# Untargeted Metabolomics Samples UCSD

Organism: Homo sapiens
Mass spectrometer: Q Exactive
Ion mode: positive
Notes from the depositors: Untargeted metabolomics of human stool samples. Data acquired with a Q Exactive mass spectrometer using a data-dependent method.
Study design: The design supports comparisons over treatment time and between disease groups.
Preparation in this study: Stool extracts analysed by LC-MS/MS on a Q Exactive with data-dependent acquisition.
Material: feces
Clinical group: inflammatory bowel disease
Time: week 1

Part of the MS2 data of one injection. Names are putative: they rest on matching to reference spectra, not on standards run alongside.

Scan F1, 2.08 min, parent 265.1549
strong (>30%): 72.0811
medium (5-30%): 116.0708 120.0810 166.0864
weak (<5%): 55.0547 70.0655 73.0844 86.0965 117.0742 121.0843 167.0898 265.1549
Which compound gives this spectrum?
[M+H]+ of Valylphenylalanine (C14H20N2O3); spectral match. CC(C)C(N)C(=O)NC(Cc1ccccc1)C(=O)O.
Fragment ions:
  55.0547: C4H7+
  70.0655: C4H8N+ (C10H13NO3 lost)
  72.0811: C4H10N+ valine immonium
  86.0965: C5H12N+ (C9H9NO3 lost)
  116.0708: C5H10NO2+ (C9H11NO lost)
  120.0810: C8H10N+ phenylalanine immonium
  166.0864: C9H12NO2+ (C5H9NO lost)
  265.1549: precursor

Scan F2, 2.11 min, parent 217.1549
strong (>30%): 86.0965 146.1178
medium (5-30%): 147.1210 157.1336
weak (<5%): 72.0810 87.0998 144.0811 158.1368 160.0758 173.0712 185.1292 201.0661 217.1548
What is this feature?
Ion C10H21N2O3+, likely [M+H]+ of C10H20N2O3; structure open. (p = 0.98).
Fragment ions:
  86.0965: C5H12N+ (C5H9NO3 lost)
  146.1178: C7H16NO2+ (C3H5NO lost)
  157.1336: C8H17N2O+ (C2H4O2 lost)
  217.1548: precursor

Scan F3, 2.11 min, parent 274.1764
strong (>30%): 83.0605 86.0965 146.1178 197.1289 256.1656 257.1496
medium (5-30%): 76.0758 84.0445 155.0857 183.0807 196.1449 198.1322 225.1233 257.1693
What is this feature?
Ion C12H24N3O4+, likely [M+H]+ of C12H23N3O4; structure open. (p = 0.96).
Fragment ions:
  76.0758: C3H10NO+ (C9H14N2O3 lost)
  83.0605: C4H7N2+ (C8H17NO4 lost)
  84.0445: C4H6NO+ (C8H18N2O3 lost)
  86.0965: C5H12N+ (C7H12N2O4 lost)
  146.1178: C7H16NO2+ (C5H8N2O2 lost)
  196.1449: C10H18N3O+ (C2H6O3 lost)
  197.1289: C10H17N2O2+ (C2H7NO2 lost)
  225.1233: C11H17N2O3+ (CH7NO lost)
  256.1656: C12H22N3O3+ (H2O lost)
  257.1496: C12H21N2O4+ (NH3 lost)
Possible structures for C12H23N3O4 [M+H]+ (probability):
  COC(=O)C(CC(C)C)NC(=O)C(N)CCC(N)=O (in silico) 18%
  something else 82%

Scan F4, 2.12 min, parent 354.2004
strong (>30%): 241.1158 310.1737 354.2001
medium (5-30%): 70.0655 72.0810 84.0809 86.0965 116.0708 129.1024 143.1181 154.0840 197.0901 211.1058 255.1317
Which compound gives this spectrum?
Ion C15H29N3NaO5+, likely [M+Na]+ of C15H29N3O5; structure open. (p = 0.91).
Fragment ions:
  70.0655: C4H8N+
  72.0810: C4H10N+
  84.0809: C5H10N+
  86.0965: C5H12N+
  116.0708: C5H10NO2+
  129.1024: C6H13N2O+
  143.1181: C7H15N2O+
  154.0840: C6H13NNaO2+
  197.0901: C7H14N2NaO3+ (C8H15NO2 lost)
  211.1058: C8H16N2NaO3+ (C7H13NO2 lost)
  241.1158: C9H18N2NaO4+ (C6H11NO lost)
  255.1317: C10H20N2NaO4+ (C5H9NO lost)
  310.1737: C13H25N3NaO4+ (C2H4O lost)
  354.2001: precursor

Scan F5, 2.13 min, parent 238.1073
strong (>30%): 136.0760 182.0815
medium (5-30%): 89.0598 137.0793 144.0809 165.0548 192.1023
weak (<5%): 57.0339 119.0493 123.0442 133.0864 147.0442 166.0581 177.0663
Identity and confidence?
Level 2: C12H15NO4 | [M+H]+ | CCC(=O)NC(Cc1ccc(O)cc1)C(=O)O.
Fragment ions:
  57.0339: C3H5O+ (C9H11NO3 lost)
  89.0598: C4H9O2+ (C8H7NO2 lost)
  119.0493: C8H7O+ (C4H9NO3 lost)
  123.0442: C7H7O2+ (C5H9NO2 lost)
  133.0864: C6H13O3+ (C6H3NO lost)
  136.0760: C8H10NO+ tyrosine immonium
  147.0442: C9H7O2+ (C3H9NO2 lost)
  165.0548: C9H9O3+ (C3H7NO lost)
  182.0815: C9H12NO3+ (C3H4O lost)
  192.1023: C11H14NO2+ (CH2O2 lost)

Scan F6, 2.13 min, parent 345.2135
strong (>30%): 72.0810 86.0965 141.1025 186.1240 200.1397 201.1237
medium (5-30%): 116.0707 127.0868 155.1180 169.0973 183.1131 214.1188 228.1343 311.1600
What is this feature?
Ion C15H29N4O5+, likely [M+H]+ of C15H28N4O5; structure open. (p = 1.00).
Fragment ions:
  72.0810: C4H10N+
  86.0965: C5H12N+
  116.0707: C5H10NO2+
  127.0868: C6H11N2O+
  141.1025: C7H13N2O+
  155.1180: C8H15N2O+ (C7H14N2O4 lost)
  169.0973: C8H13N2O2+ (C7H16N2O3 lost)
  183.1131: C9H15N2O2+ (C6H14N2O3 lost)
  186.1240: C8H16N3O2+ (C7H13NO3 lost)
  200.1397: C9H18N3O2+ (C6H11NO3 lost)
  201.1237: C9H17N2O3+ (C6H12N2O2 lost)
  214.1188: C9H16N3O3+ (C6H13NO2 lost)
  228.1343: C10H18N3O3+ (C5H11NO2 lost)

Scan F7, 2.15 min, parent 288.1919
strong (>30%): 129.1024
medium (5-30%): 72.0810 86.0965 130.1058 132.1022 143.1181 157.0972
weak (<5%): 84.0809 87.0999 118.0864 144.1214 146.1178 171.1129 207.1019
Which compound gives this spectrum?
Ion C13H26N3O4+, likely [M+H]+ of C13H25N3O4; structure open. (p = 1.00).
Fragment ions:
  72.0810: C4H10N+
  86.0965: C5H12N+
  129.1024: C6H13N2O+ (C7H13NO3 lost)
  132.1022: C6H14NO2+ (C7H12N2O2 lost)
  143.1181: C7H15N2O+ (C6H11NO3 lost)
  157.0972: C7H13N2O2+ (C6H13NO2 lost)
Possible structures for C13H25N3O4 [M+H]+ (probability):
  Gly-Val-Leu, CC(C)CC(NC(=O)C(NC(=O)CN)C(C)C)C(=O)O 32%
  Gly-Val-Ile, CCC(C)C(NC(=O)C(NC(=O)CN)C(C)C)C(=O)O 7%
  something else 61%

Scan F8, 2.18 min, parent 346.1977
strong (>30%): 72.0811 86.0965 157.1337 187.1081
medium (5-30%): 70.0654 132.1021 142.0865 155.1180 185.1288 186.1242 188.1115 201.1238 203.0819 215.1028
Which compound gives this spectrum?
Ion C15H28N3O6+, likely [M+H]+ of C15H27N3O6; structure open. (p = 0.99).
Fragment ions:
  70.0654: C4H8N+
  72.0811: C4H10N+
  86.0965: C5H12N+
  132.1021: C6H14NO2+
  142.0865: C7H12NO2+
  155.1180: C8H15N2O+ (C7H13NO5 lost)
  157.1337: C8H17N2O+ (C7H11NO5 lost)
  185.1288: C9H17N2O2+ (C6H11NO4 lost)
  186.1242: C8H16N3O2+ (C7H12O4 lost)
  187.1081: C8H15N2O3+ (C7H13NO3 lost)
  201.1238: C9H17N2O3+ (C6H11NO3 lost)
  215.1028: C9H15N2O4+ (C6H13NO2 lost)

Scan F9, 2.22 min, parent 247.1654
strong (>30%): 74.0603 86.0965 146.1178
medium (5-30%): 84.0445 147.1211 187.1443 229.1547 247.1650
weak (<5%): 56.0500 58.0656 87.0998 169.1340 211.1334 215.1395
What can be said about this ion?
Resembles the [M+H]+ spectrum of Thr-Ile (CCC(C)C(NC(=O)C(N)C(C)O)C(=O)O, m/z 233.1496); the precursor differs by +CH2. So [M+H]+ of C11H22N2O4. Suggests one more CH2 (methylated form or homolog). The scaffold is a hypothesis.
Fragment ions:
  56.0500: C3H6N+ (C8H17NO4 lost)
  58.0656: C3H8N+ (C8H15NO4 lost)
  74.0603: C3H8NO+ (C8H15NO3 lost)
  84.0445: C4H6NO+ (C7H17NO3 lost)
  86.0965: C5H12N+ (C6H11NO4 lost)
  146.1178: C7H16NO2+ (C4H7NO2 lost)
  169.1340: C9H17N2O+ (C2H6O3 lost)
  187.1443: C9H19N2O2+ (C2H4O2 lost)
  215.1395: C10H19N2O3+ (CH4O lost)
  229.1547: C11H21N2O3+ (H2O lost)
  247.1650: precursor

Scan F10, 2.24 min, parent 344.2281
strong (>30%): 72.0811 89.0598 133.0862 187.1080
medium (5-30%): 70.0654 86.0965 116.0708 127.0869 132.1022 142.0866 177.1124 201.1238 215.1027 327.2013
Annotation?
Ion formula C14H34NO8+; adduct and structure open. (p = 1.00).
Fragment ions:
  89.0598: C4H9O2+
  133.0862: C6H13O3+
  177.1124: C8H17O4+ (C6H17NO4 lost)
  327.2013: C14H31O8+ (NH3 lost)

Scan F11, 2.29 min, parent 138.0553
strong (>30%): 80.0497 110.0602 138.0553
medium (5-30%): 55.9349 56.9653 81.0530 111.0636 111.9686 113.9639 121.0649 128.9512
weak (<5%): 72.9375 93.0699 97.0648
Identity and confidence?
Ion formula C7H8NO2+; adduct and structure open. (p = 0.94).
Fragment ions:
  80.0497: C5H6N+ (C2H2O2 lost)
  110.0602: C6H8NO+ (CO lost)
  138.0553: precursor

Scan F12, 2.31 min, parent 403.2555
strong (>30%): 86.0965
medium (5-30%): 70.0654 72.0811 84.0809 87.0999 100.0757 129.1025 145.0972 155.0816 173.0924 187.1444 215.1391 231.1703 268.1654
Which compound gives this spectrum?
Ion C18H35N4O6+, likely [M+H]+ of C18H34N4O6; structure open. (p = 0.97).
Fragment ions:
  70.0654: C4H8N+
  72.0811: C4H10N+
  84.0809: C5H10N+
  86.0965: C5H12N+
  100.0757: C5H10NO+
  129.1025: C6H13N2O+
  145.0972: C6H13N2O2+
  155.0816: C7H11N2O2+
  173.0924: C7H13N2O3+
  187.1444: C9H19N2O2+
  215.1391: C10H19N2O3+ (C8H16N2O3 lost)
  231.1703: C11H23N2O3+ (C7H12N2O3 lost)
  268.1654: C13H22N3O3+ (C5H13NO3 lost)

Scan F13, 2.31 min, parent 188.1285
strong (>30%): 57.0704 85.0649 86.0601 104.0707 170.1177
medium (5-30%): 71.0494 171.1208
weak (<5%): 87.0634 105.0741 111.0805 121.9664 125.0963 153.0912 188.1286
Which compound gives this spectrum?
Ion formula C9H18NO3+; adduct and structure open. (p = 1.00).
Fragment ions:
  57.0704: C4H9+ (C5H9NO3 lost)
  71.0494: C4H7O+ (C5H11NO2 lost)
  85.0649: C5H9O+ (C4H9NO2 lost)
  111.0805: C7H11O+ (C2H7NO2 lost)
  125.0963: C8H13O+ (CH5NO2 lost)
  170.1177: C9H16NO2+ (H2O lost)
  188.1286: precursor

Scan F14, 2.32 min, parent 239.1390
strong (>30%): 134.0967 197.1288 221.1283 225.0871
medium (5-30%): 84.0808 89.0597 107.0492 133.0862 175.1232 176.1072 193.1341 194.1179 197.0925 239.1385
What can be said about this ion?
Ion formula C12H19N2O3+; adduct and structure open. Likely class: Carboxylic acids and derivatives. (p = 1.00).
Fragment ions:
  84.0808: C5H10N+ (C7H9NO3 lost)
  107.0492: C7H7O+ (C5H12N2O2 lost)
  134.0967: C9H12N+ (C3H7NO3 lost)
  175.1232: C11H15N2+ (CH2O2 + H2O lost)
  176.1072: C11H14NO+ (CH5NO2 lost)
  193.1341: C11H17N2O+ (CH2O2 lost)
  194.1179: C11H16NO2+ (CH3NO lost)
  197.0925: C9H13N2O3+ (C3H6 lost)
  197.1288: C10H17N2O2+ (C2H2O lost)
  221.1283: C12H17N2O2+ (H2O lost)
  239.1385: precursor

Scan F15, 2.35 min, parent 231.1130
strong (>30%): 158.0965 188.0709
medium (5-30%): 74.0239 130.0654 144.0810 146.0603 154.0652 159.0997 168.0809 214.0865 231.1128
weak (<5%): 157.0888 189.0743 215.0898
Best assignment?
Level 2: Tetrahydroharman-3-carboxylic acid | C13H14N2O2 | [M+H]+ | CC1NC(C(=O)O)Cc2c1[nH]c1ccccc21.
Fragment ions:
  74.0239: C2H4NO2+ (C11H11N lost)
  130.0654: C9H8N+ indolylmethyl (quinolinium)
  144.0810: C10H10N+ (C3H5NO2 lost)
  146.0603: C9H8NO+ (C4H7NO lost)
  154.0652: C11H8N+ (C2H7NO2 lost)
  158.0965: C11H12N+ (C2H3NO2 lost)
  168.0809: C12H10N+ (CH5NO2 lost)
  188.0709: C11H10NO2+ (C2H5N lost)
  214.0865: C13H12NO2+ (NH3 lost)
  231.1128: precursor

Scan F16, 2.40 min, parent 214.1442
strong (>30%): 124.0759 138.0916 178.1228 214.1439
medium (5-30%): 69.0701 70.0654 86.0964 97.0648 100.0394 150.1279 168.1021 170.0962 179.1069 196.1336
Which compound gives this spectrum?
Ion formula C11H20NO3+; adduct and structure open. (p = 0.99).
Fragment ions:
  69.0701: C5H9+ (C6H11NO3 lost)
  70.0654: C4H8N+ (C7H12O3 lost)
  86.0964: C5H12N+ (C6H8O3 lost)
  97.0648: C6H9O+ (C5H11NO2 lost)
  100.0394: C4H6NO2+ (C7H14O lost)
  124.0759: C7H10NO+ (C4H10O2 lost)
  138.0916: C8H12NO+ (C3H8O2 lost)
  150.1279: C10H16N+ (CH2O2 + H2O lost)
  168.1021: C9H14NO2+ (C2H6O lost)
  178.1228: C11H16NO+ (2 H2O lost)
  179.1069: C11H15O2+ (H2O + NH3 lost)
  196.1336: C11H18NO2+ (H2O lost)
  214.1439: precursor

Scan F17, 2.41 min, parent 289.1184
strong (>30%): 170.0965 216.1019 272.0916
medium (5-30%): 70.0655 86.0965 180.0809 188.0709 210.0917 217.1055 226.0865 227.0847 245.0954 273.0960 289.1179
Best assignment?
Ion C15H17N2O4+, likely [M+H]+ of C15H16N2O4; structure open. Likely class: Harmala alkaloids. (p = 0.98).
Fragment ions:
  70.0655: C4H8N+
  86.0965: C5H12N+
  170.0965: C12H12N+ (C3H5NO4 lost)
  180.0809: C13H10N+ (C2H7NO4 lost)
  188.0709: C11H10NO2+ (C4H7NO2 lost)
  210.0917: C14H12NO+ (CH5NO3 lost)
  216.1019: C13H14NO2+ (C2H3NO2 lost)
  226.0865: C14H12NO2+ (CH5NO2 lost)
  272.0916: C15H14NO4+ (NH3 lost)
  289.1179: precursor
Possible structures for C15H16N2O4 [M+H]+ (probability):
  O=C(O)CCC1NC(C(=O)O)Cc2c1[nH]c1ccccc21 50%
  O=C(O)CCC1(C(=O)O)NCCc2c1[nH]c1ccccc21 5%
  something else 45%

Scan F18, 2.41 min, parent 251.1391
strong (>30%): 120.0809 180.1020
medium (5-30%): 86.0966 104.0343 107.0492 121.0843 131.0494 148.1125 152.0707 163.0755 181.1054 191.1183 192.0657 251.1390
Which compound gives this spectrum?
Ion C13H19N2O3+, likely [M+H]+ of C13H18N2O3; structure open. Likely class: Carboxylic acids and derivatives. (p = 0.97).
Fragment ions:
  86.0966: C5H12N+ (C8H7NO3 lost)
  104.0343: C3H6NO3+ (C10H13N lost)
  107.0492: C7H7O+ (C6H12N2O2 lost)
  120.0809: C8H10N+ (C5H9NO3 lost)
  131.0494: C9H7O+ (C4H12N2O2 lost)
  148.1125: C10H14N+ (C3H5NO3 lost)
  152.0707: C8H10NO2+ (C5H9NO lost)
  163.0755: C10H11O2+ (C3H8N2O lost)
  180.1020: C10H14NO2+ (C3H5NO lost)
  191.1183: C11H15N2O+ (C2H4O2 lost)
  192.0657: C10H10NO3+ (C3H9N lost)
  251.1390: precursor
Possible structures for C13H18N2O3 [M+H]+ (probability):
  COC(=O)C(Cc1ccccc1)NC(=O)C(C)N 18%
  something else 82%

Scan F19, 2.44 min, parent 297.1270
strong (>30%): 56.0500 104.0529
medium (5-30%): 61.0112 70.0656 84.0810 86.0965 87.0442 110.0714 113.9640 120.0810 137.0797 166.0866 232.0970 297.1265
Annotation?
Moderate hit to H-Met-Phe-OH, CSCCC(N)C(=O)NC(Cc1ccccc1)C(=O)O; C14H20N2O3S as [M+H]+. The formula is firmer than the structure.
Fragment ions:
  56.0500: C3H6N+
  61.0112: C2H5S+
  70.0656: C4H8N+
  84.0810: C5H10N+
  86.0965: C5H12N+
  104.0529: C4H10NS+ (C10H11NO3 lost)
  120.0810: C8H10N+ (C6H11NO3S lost)
  166.0866: C9H12NO2+ (C5H9NOS lost)
  232.0970: C13H14NO3+ (CH7NS lost)
  297.1265: precursor

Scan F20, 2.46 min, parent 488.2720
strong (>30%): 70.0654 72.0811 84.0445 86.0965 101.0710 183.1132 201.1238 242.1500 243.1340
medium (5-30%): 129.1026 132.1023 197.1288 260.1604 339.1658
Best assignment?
Ion C21H38N5O8+, likely [M+H]+ of C21H37N5O8; structure open. (p = 0.98).
Fragment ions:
  70.0654: C4H8N+
  72.0811: C4H10N+
  84.0445: C4H6NO+
  86.0965: C5H12N+
  101.0710: C4H9N2O+
  129.1026: C6H13N2O+
  132.1023: C6H14NO2+
  183.1132: C9H15N2O2+
  197.1288: C10H17N2O2+
  201.1238: C9H17N2O3+
  242.1500: C11H20N3O3+
  243.1340: C11H19N2O4+
  260.1604: C11H22N3O4+
  339.1658: C15H23N4O5+ (C6H15NO3 lost)

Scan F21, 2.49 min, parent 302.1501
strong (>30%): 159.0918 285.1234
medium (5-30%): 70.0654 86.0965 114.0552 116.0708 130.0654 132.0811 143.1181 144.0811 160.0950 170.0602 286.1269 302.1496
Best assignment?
Tentative: trp-pro (C16H19N3O3, [M+H]+), NC(Cc1c[nH]c2ccccc12)C(=O)N1CCCC1C(=O)O, or a close isomer.
Fragment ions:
  132.0811: C9H10N+ (C7H10N2O3 lost)
  144.0811: C10H10N+ (C6H10N2O3 lost)
  159.0918: C10H11N2+ (C6H9NO3 lost)
  170.0602: C11H8NO+ (C5H12N2O2 lost)
  285.1234: C16H17N2O3+ (NH3 lost)
  302.1496: precursor

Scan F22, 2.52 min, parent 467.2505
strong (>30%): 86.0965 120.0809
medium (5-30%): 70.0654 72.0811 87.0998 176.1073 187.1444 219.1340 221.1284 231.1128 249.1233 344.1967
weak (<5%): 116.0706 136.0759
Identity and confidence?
Ion C22H35N4O7+, likely [M+H]+ of C22H34N4O7; structure open. (p = 0.99).
Fragment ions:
  70.0654: C4H8N+
  72.0811: C4H10N+
  86.0965: C5H12N+
  116.0706: C5H10NO2+
  120.0809: C8H10N+
  136.0759: C8H10NO+
  176.1073: C11H14NO+
  187.1444: C9H19N2O2+
  219.1340: C9H19N2O4+
  221.1284: C12H17N2O2+
  231.1128: C13H15N2O2+
  249.1233: C13H17N2O3+
  344.1967: C19H26N3O3+ (C3H9NO4 lost)
Possible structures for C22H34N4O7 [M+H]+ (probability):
  CCC(C)C(NC(=O)C(NC(=O)C(N)Cc1ccccc1)C(C)O)C(=O)NC(CO)C(=O)O (in silico) 15%
  something else 85%

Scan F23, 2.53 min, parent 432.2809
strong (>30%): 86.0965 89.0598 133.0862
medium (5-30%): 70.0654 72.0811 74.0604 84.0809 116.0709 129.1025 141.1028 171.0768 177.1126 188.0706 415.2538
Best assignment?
Ion formula C18H42NO10+; adduct and structure open. (p = 1.00).
Fragment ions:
  89.0598: C4H9O2+
  133.0862: C6H13O3+
  177.1126: C8H17O4+
  188.0706: C11H10NO2+
  415.2538: C18H39O10+ (NH3 lost)

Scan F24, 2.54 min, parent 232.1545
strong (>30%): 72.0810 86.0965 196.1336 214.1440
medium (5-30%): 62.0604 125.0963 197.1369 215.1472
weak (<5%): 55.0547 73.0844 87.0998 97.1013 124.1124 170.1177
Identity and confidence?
Ion formula C11H22NO4+; adduct and structure open. (p = 0.99).
Fragment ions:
  55.0547: C4H7+ (C7H15NO4 lost)
  62.0604: C2H8NO+ (C9H14O3 lost)
  72.0810: C4H10N+ (C7H12O4 lost)
  86.0965: C5H12N+ (C6H10O4 lost)
  97.1013: C7H13+ (C4H9NO4 lost)
  124.1124: C8H14N+ (C3H8O4 lost)
  125.0963: C8H13O+ (C3H9NO3 lost)
  196.1336: C11H18NO2+ (2 H2O lost)
  214.1440: C11H20NO3+ (H2O lost)

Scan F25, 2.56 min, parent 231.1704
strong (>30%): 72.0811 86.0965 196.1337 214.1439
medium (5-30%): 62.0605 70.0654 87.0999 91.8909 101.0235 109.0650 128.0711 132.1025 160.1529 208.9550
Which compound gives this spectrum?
Ion formula C11H23N2O3+; adduct and structure open. (p = 1.00).
Fragment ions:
  62.0605: C2H8NO+ (C9H15NO2 lost)
  70.0654: C4H8N+ (C7H15NO3 lost)
  72.0811: C4H10N+ (C7H13NO3 lost)
  86.0965: C5H12N+ (C6H11NO3 lost)
  101.0235: C4H5O3+ (C7H18N2 lost)
  109.0650: C7H9O+ (C4H14N2O2 lost)
  128.0711: C6H10NO2+ (C5H13NO lost)
  132.1025: C6H14NO2+ (C5H9NO lost)
  196.1337: C11H18NO2+ (H2O + NH3 lost)
  214.1439: C11H20NO3+ (NH3 lost)

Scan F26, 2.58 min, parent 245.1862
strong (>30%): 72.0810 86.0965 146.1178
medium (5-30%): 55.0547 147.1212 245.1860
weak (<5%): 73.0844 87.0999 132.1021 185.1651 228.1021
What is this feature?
Ion C12H25N2O3+, likely [M+H]+ of C12H24N2O3; structure open. (p = 1.00).
Fragment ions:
  55.0547: C4H7+ (C8H18N2O3 lost)
  72.0810: C4H10N+ (C8H15NO3 lost)
  86.0965: C5H12N+ (C7H13NO3 lost)
  146.1178: C7H16NO2+ (C5H9NO lost)
  245.1860: precursor

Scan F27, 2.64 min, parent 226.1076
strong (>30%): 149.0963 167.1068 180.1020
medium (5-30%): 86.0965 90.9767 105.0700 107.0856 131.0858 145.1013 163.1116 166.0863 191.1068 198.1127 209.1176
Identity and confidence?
Ion formula C11H16NO4+; adduct and structure open. (p = 0.98).
Fragment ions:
  86.0965: C5H12N+ (C6H4O4 lost)
  105.0700: C8H9+ (C3H7NO4 lost)
  107.0856: C8H11+ (C3H5NO4 lost)
  131.0858: C10H11+ (CH5NO4 lost)
  149.0963: C10H13O+ (CH3NO3 lost)
  166.0863: C9H12NO2+ (C2H4O2 lost)
  167.1068: C10H15O2+ (CHNO2 lost)
  180.1020: C10H14NO2+ (CH2O2 lost)
  198.1127: C10H16NO3+ (CO lost)

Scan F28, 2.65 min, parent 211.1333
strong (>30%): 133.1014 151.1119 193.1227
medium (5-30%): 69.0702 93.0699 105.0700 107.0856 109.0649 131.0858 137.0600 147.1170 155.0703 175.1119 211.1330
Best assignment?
[M+H]+, C12H18O3, CCC=CCC1C(=O)CCC1CC(=O)O, Jasmonic acid [level 2].
Fragment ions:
  69.0702: C5H9+ (C7H10O3 lost)
  93.0699: C7H9+ (C5H10O3 lost)
  105.0700: C8H9+ (C4H10O3 lost)
  107.0856: C8H11+ (C4H8O3 lost)
  109.0649: C7H9O+ (C5H10O2 lost)
  131.0858: C10H11+ (C2H8O3 lost)
  133.1014: C10H13+ (C2H6O3 lost)
  137.0600: C8H9O2+ (C4H10O lost)
  147.1170: C11H15+ (CH2O2 + H2O lost)
  151.1119: C10H15O+ (C2H4O2 lost)
  155.0703: C8H11O3+ (C4H8 lost)
  175.1119: C12H15O+ (2 H2O lost)
  193.1227: C12H17O2+ (H2O lost)
  211.1330: precursor

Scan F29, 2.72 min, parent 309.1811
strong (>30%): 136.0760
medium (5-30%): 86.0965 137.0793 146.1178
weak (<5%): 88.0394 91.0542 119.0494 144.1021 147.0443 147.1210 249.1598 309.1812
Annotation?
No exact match. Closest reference: H-Tyr-Leu-OH, CC(C)CC(NC(=O)C(N)Cc1ccc(O)cc1)C(=O)O ([M+H]+ 295.1652), shifted by +14.0157 (+CH2). Formula C16H24N2O4, [M+H]+. Reads as one more CH2 (methylated form or homolog).
Fragment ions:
  86.0965: C5H12N+
  91.0542: C7H7+
  119.0494: C8H7O+ (C8H18N2O3 lost)
  136.0760: C8H10NO+ (C8H15NO3 lost)
  144.1021: C7H14NO2+ (C9H11NO2 lost)
  146.1178: C7H16NO2+ (C9H9NO2 lost)
  147.0443: C9H7O2+ (C7H18N2O2 lost)
  249.1598: C14H21N2O2+ (C2H4O2 lost)
  309.1812: precursor

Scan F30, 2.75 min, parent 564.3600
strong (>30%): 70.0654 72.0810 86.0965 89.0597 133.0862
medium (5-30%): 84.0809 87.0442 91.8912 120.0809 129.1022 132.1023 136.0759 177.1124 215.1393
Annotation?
Ion formula C24H54NO13+; adduct and structure open. (p = 1.00).
Fragment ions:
  87.0442: C4H7O2+
  89.0597: C4H9O2+
  133.0862: C6H13O3+
  177.1124: C8H17O4+

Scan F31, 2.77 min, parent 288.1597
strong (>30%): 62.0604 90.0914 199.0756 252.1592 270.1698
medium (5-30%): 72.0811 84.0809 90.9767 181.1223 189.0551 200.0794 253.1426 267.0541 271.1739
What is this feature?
Ion formula C17H22NO3+; adduct and structure open. (p = 0.97).
Fragment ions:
  62.0604: C2H8NO+
  72.0811: C4H10N+
  84.0809: C5H10N+
  90.0914: C4H12NO+ (C13H10O2 lost)
  181.1223: C11H17O2+ (C6H5NO lost)
  189.0551: C11H9O3+ (C6H13N lost)
  199.0756: C13H11O2+ (C4H11NO lost)
Possible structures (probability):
  galanthamine, COc1ccc2c3c1OC1CC(O)C=CC31CCN(C)C2 as [M+H]+ 10%
  4-hydroxybutyl 4-phenylbenzoate, O=C(OCCCCO)c1ccc(-c2ccccc2)cc1 as [M+NH4]+ 3%
  something else 87%

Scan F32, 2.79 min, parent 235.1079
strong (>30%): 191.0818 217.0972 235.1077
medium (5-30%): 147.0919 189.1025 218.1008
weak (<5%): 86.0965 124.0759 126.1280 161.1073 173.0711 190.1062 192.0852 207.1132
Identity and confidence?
Ion formula C12H15N2O3+; adduct and structure open. (p = 1.00).
Fragment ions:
  147.0919: C9H11N2+ (C3H4O3 lost)
  189.1025: C11H13N2O+ (CH2O2 lost)
  191.0818: C10H11N2O2+ (C2H4O lost)
  217.0972: C12H13N2O2+ (H2O lost)
  235.1077: precursor

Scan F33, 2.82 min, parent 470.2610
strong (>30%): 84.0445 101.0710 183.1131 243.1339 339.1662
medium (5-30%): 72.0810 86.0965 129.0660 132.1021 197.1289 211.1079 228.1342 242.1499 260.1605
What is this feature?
Ion C21H36N5O7+, likely [M+H]+ of C21H35N5O7; structure open. (p = 0.96).
Fragment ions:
  72.0810: C4H10N+
  84.0445: C4H6NO+
  86.0965: C5H12N+
  101.0710: C4H9N2O+
  129.0660: C5H9N2O2+
  132.1021: C6H14NO2+
  183.1131: C9H15N2O2+
  197.1289: C10H17N2O2+
  211.1079: C10H15N2O3+
  228.1342: C10H18N3O3+
  242.1499: C11H20N3O3+
  243.1339: C11H19N2O4+
  260.1605: C11H22N3O4+
  339.1662: C15H23N4O5+ (C6H13NO2 lost)
